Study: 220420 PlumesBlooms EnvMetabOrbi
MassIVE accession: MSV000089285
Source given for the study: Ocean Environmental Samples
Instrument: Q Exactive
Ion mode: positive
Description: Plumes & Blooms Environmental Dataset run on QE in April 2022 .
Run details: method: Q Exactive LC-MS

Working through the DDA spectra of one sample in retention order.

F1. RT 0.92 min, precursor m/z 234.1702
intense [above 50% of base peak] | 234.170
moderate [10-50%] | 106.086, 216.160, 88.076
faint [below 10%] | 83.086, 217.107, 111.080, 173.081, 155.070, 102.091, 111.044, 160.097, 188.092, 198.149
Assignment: Ion C11H24NO4+, likely [M+H]+ of C11H23NO4; structure open. (p = 0.77).
Peak formulas, by exact mass: 234.170 precursor | 216.160 C11H22NO3+ loss of H2O | 198.149 C11H20NO2+ loss of 2 H2O | 160.097 C7H14NO3+ loss of C4H10O | 111.080 C7H11O+ loss of C4H13NO3 | 111.044 C6H7O2+ loss of C5H17NO2 | 106.086 C4H12NO2+ loss of C7H12O2 | 102.091 C5H12NO+ loss of C6H12O3 | 88.076 C4H10NO+ loss of C7H14O3 | 83.086 C6H11+ loss of C5H13NO4

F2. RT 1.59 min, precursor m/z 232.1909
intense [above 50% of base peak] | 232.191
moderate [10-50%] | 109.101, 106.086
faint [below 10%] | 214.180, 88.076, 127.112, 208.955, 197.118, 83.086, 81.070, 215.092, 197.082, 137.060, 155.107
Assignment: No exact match. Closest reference: C8-homoserine lactone, CCCCCCCC(=O)NC1CCOC1=O ([M+H]+ 228.1594), shifted by +4.0313 (+H4). So [M+H]+ of C12H25NO3. Treat the relationship as a lead only.
Peak formulas, by exact mass: 232.191 precursor | 214.180 C12H24NO2+ loss of H2O | 127.112 C8H15O+ loss of C4H11NO2 | 109.101 C8H13+ loss of C4H13NO3 | 106.086 C4H12NO2+ loss of C8H14O | 88.076 C4H10NO+ loss of C8H16O2 | 83.086 C6H11+ loss of C6H15NO3 | 81.070 C6H9+ loss of C6H17NO3

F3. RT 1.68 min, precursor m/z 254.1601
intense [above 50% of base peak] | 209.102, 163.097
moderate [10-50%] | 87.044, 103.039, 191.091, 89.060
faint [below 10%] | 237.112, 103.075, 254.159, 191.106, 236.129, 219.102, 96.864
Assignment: Composition C10H24NO6+; not identified further. (p = 0.98).
Peak formulas, by exact mass: 254.159 precursor | 209.102 C8H17O6+ loss of C2H7N | 191.091 C8H15O5+ loss of C2H9NO | 163.097 C7H15O4+ loss of C3H9NO2 | 103.075 C5H11O2+ loss of C5H13NO4 | 103.039 C4H7O3+ loss of C6H17NO3 | 89.060 C4H9O2+ loss of C6H15NO4 | 87.044 C4H7O2+ loss of C6H17NO4
